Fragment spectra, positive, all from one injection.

{"spectrum_id": "F1", "selected_ion_mz": 371.3159, "charge": "1+", "mz_values": [309.2803, 265.2538, 247.2431, 177.1654, 165.1648, 163.1491, 149.1333, 135.1174, 123.1171, 121.1016, 111.1175, 109.1016, 107.0858, 99.0443, 97.1013, 97.0650, 95.0858], "intensity_values": [100, 19, 40, 3, 4, 5, 12, 20, 4, 25, 4, 12, 6, 5, 7, 6, 11], "ann": ["C20H37O2+ loss of C2H6O2", "C18H33O+", "", "", "", "C12H19+", "C11H17+", "C10H15+", "C9H15+", "C9H13+", "", "C8H13+", "C8H11+", "C5H7O2+", "C7H13+", "C6H9O+", "C7H11+"]}
Interpretation: Likely formula C22H42O4 ([M+H]+, ion C22H43O4+). Class: Fatty Acyls. Confidence 1.00. Retention 675 s.
Possible structures for C22H42O4 [M+H]+ (probability): 2-(2-hydroxyethoxy)ethyl (Z)-octadec-9-enoate, CCCCCCCCC=CCCCCCCCC(=O)OCCOCCO (0.48); something else (0.52)

{"spectrum_id": "F2", "selected_ion_mz": 282.2798, "charge": "1+", "mz_values": [282.2801, 265.2538, 247.2431, 177.1642, 170.1546, 163.1488, 156.1391, 149.1331, 142.1234, 139.1124, 135.1173, 128.1076, 125.1334, 125.0963, 123.1173, 121.1019, 114.0918, 111.1171, 109.1014, 100.0759, 97.1015, 95.0858], "intensity_values": [100, 20, 22, 3, 3, 4, 4, 5, 5, 3, 5, 5, 3, 3, 4, 5, 8, 6, 4, 4, 8, 5], "ann": ["precursor", "C18H33O+ loss of NH3", "C18H31+ loss of H2O + NH3", "", "C10H20NO+", "", "C9H18NO+", "C11H17+", "C8H16NO+", "C9H15O+", "C10H15+", "C7H14NO+", "C9H17+", "C8H13O+", "C9H15+", "C9H13+", "C6H12NO+", "C8H15+", "C8H13+", "C5H10NO+", "C7H13+", "C7H11+"]}
Interpretation: FA 18:1 amide, C18H35NO, [M+H]+ (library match). Retention 759 s.

{"spectrum_id": "F3", "selected_ion_mz": 385.2747, "charge": "1+", "mz_values": [385.2754, 173.1328, 159.1172, 157.1020, 147.1174, 145.1016, 143.0857, 135.1174, 133.1015, 131.0859, 129.0702, 121.1014, 119.0858, 117.0701, 109.1015, 109.0652, 107.0858, 105.0701, 97.0648, 95.0857, 93.0701, 91.0544], "intensity_values": [100, 8, 13, 8, 9, 20, 8, 8, 21, 28, 8, 20, 32, 17, 10, 8, 25, 28, 7, 33, 44, 33], "ann": ["precursor", "C13H17+", "C12H15+", "C12H13+", "C11H15+", "C11H13+", "C11H11+", "C10H15+", "C10H13+", "C10H11+", "C10H9+", "C9H13+", "C9H11+", "C9H9+", "C8H13+", "C7H9O+", "C8H11+", "C8H9+", "C6H9O+", "C7H11+", "C7H9+", "C7H7+"]}
Interpretation: The ion is C25H37O3+. Confidence 1.00. Retention 722 s.

{"spectrum_id": "F4", "selected_ion_mz": 309.2797, "charge": "1+", "mz_values": [309.2786, 247.2431, 135.1170, 123.1176, 121.1017, 111.1175, 109.1014, 107.0859, 99.0443, 97.1015, 95.0859], "intensity_values": [100, 1, 1, 1, 1, 1, 1, 1, 1, 2, 2], "ann": ["precursor", "C18H31+ loss of C2H6O2", "C10H15+", "C9H15+", "C9H13+", "C8H15+", "C8H13+", "C8H11+", "C5H7O2+", "C7H13+", "C7H11+"]}
Interpretation: The ion is C20H37O2+. Confidence 1.00. Retention 680 s.

{"spectrum_id": "F5", "selected_ion_mz": 386.3427, "charge": "1+", "mz_values": [386.3430, 304.2650, 287.2380, 269.2274, 262.2170, 259.2428, 250.2171, 248.2019, 245.2275, 236.2016, 203.1803, 196.1704, 191.1805, 189.1643, 182.1550, 177.1646, 168.1389, 121.1014, 119.0862, 100.1123, 98.0967, 95.0858], "intensity_values": [100, 2, 13, 4, 1, 1, 1, 2, 3, 1, 4, 1, 1, 1, 2, 1, 2, 1, 1, 18, 3, 1], "ann": ["precursor", "C20H34NO+ loss of C6H10", "C20H31O+ loss of C6H13N", "C20H29+", "C17H28NO+", "C19H31+", "C16H28NO+", "C16H26NO+", "C18H29+", "C15H26NO+", "C15H23+", "C12H22NO+", "C14H23+", "C14H21+", "C11H20NO+", "C13H21+", "C10H18NO+", "C9H13+", "C9H11+", "C6H14N+", "C6H12N+", "C7H11+"]}
Interpretation: Likely formula C26H43NO ([M+H]+, ion C26H44NO+). Confidence 0.85. Retention 673 s.

{"spectrum_id": "F6", "selected_ion_mz": 282.2798, "charge": "1+", "mz_values": [282.2802, 265.2535, 247.2431, 177.1638, 170.1542, 163.1495, 156.1390, 153.1284, 149.1330, 142.1233, 139.1125, 135.1174, 128.1073, 123.1173, 121.1013, 114.0917, 111.1172, 111.0810, 109.1015, 100.0761, 97.1015, 95.0857], "intensity_values": [100, 20, 21, 3, 3, 3, 3, 3, 5, 5, 3, 5, 6, 4, 4, 8, 7, 3, 5, 5, 9, 5], "ann": ["precursor", "C18H33O+ loss of NH3", "C18H31+ loss of H2O + NH3", "", "C10H20NO+", "", "C9H18NO+", "C10H17O+", "C11H17+", "C8H16NO+", "C9H15O+", "C10H15+", "C7H14NO+", "C9H15+", "C9H13+", "C6H12NO+", "C8H15+", "C7H11O+", "C8H13+", "C5H10NO+", "C7H13+", "C7H11+"]}
Interpretation: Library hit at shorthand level: FA 18:1 amide | C18H35NO | [M+H]+. Retention 769 s.

{"spectrum_id": "F7", "selected_ion_mz": 454.4745, "charge": "1+", "mz_values": [454.4750, 381.3855, 310.3118, 100.1124], "intensity_values": [48, 19, 28, 100], "ann": ["precursor", "C24H49N2O+ loss of C4H11N", "C20H40NO+", "C6H14N+"]}
Interpretation: The ion is C28H60N3O+. Confidence 0.96. Retention 734 s.

{"spectrum_id": "F8", "selected_ion_mz": 282.2801, "charge": "1+", "mz_values": [282.2798, 265.2532, 247.2428, 170.1545, 163.1483, 156.1386, 149.1328, 142.1230, 139.1123, 135.1171, 128.1075, 125.1329, 125.0965, 123.1169, 121.1015, 114.0915, 111.1169, 111.0804, 109.1014, 100.0758, 97.1013, 95.0856], "intensity_values": [100, 21, 21, 4, 3, 4, 5, 5, 3, 7, 5, 3, 3, 3, 3, 8, 7, 3, 5, 4, 9, 6], "ann": ["precursor", "C18H33O+ loss of NH3", "C18H31+ loss of H2O + NH3", "C10H20NO+", "", "C9H18NO+", "C11H17+", "C8H16NO+", "C9H15O+", "C10H15+", "C7H14NO+", "C9H17+", "C8H13O+", "C9H15+", "C9H13+", "C6H12NO+", "C8H15+", "C7H11O+", "C8H13+", "C5H10NO+", "C7H13+", "C7H11+"]}
Interpretation: C18H35NO, seen as [M+H]+: FA 18:1 amide. Retention 748 s.

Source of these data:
Species: Homo sapiens
Acquired on: LTQ Orbitrap Velos
Study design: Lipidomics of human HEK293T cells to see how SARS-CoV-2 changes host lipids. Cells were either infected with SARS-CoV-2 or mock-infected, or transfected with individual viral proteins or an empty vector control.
Material: cells
Strain: HEK293T-ACE2
Treatment: SARS-CoV-2 infection (USA-WA1/2020)
Study: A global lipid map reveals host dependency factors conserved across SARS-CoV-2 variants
